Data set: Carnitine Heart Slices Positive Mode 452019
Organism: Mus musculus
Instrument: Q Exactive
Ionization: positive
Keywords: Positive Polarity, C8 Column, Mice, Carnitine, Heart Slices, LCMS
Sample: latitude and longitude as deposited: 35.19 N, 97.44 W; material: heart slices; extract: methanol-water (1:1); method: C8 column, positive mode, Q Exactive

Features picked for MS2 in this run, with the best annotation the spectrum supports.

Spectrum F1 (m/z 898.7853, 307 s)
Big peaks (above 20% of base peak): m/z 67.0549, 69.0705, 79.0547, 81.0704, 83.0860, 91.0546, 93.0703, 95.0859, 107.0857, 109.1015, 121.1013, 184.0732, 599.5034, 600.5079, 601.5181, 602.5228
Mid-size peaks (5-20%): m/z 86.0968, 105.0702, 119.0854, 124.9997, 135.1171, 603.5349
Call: Precursor ion composition C57H104NO6+; no structure assigned.
Peak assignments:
  67.0549: C5H7+
  69.0705: C5H9+
  79.0547: C6H7+
  81.0704: C6H9+
  83.0860: C6H11+
  86.0968: C5H12N+
  91.0546: C7H7+
  93.0703: C7H9+
  95.0859: C7H11+
  105.0702: C8H9+
  107.0857: C8H11+
  109.1015: C8H13+
  119.0854: C9H11+
  121.1013: C9H13+
  135.1171: C10H15+
  184.0732: C9H12O4+•
  599.5034: C39H67O4+
  601.5181: C39H69O4+
  603.5349: C39H71O4+

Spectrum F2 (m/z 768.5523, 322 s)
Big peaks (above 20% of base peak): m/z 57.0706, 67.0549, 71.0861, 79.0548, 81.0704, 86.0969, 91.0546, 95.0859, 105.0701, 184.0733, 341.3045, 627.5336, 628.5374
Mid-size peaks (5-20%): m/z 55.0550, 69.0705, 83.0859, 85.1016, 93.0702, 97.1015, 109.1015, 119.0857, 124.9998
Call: Composition C43H79NO8P+; not identified further. Confidence 0.99.
Peak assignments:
  55.0550: C4H7+
  57.0706: C4H9+
  67.0549: C5H7+
  69.0705: C5H9+
  71.0861: C5H11+
  79.0548: C6H7+
  81.0704: C6H9+
  83.0859: C6H11+
  85.1016: C6H13+
  86.0969: C5H12N+
  91.0546: C7H7+
  93.0702: C7H9+
  95.0859: C7H11+
  97.1015: C7H13+
  105.0701: C8H9+
  109.1015: C8H13+
  119.0857: C9H11+
  124.9998: C2H6O4P+
  184.0733: C5H15NO4P+
  341.3045: C21H41O3+
  627.5336: C41H71O4+

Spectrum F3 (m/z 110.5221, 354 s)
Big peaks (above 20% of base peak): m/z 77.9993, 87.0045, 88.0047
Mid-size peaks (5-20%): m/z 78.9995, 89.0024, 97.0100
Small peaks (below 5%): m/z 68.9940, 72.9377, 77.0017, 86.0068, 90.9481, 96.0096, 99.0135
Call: Unassigned.

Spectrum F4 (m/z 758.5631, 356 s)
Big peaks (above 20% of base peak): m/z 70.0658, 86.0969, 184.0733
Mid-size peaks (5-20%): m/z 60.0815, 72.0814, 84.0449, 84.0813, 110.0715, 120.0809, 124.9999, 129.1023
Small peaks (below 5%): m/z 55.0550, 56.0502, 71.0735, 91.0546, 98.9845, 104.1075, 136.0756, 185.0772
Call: Lipid PC 34:2 (C42H80NO8P, [M+H]+); chains and positions are not fixed. Confidence 0.94.
Peak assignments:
  56.0502: C3H6N+
  60.0815: C3H10N+
  70.0658: C4H8N+
  72.0814: C4H10N+
  84.0449: C4H6NO+
  84.0813: C5H10N+
  86.0969: C5H12N+
  120.0809: C8H10N+
  124.9999: C2H6O4P+
  136.0756: C8H10NO+
  184.0733: C5H15NO4P+

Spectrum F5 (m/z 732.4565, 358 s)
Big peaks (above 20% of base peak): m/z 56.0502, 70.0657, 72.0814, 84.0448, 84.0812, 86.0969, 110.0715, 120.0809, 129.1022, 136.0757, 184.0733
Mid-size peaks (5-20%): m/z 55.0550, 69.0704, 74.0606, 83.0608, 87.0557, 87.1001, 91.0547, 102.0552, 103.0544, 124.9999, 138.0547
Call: The ion is best explained as C41H67NO8P+.
Peak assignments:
  55.0550: C4H7+
  56.0502: C3H6N+
  69.0704: C5H9+
  70.0657: C4H8N+
  72.0814: C4H10N+
  74.0606: C3H8NO+
  84.0448: C4H6NO+
  84.0812: C5H10N+
  86.0969: C5H12N+
  91.0547: C7H7+
  102.0552: C4H8NO2+
  103.0544: C8H7+
  120.0809: C8H10N+
  124.9999: C2H6O4P+
  136.0757: C8H10NO+
  138.0547: C7H8NO2+
  184.0733: C5H15NO4P+
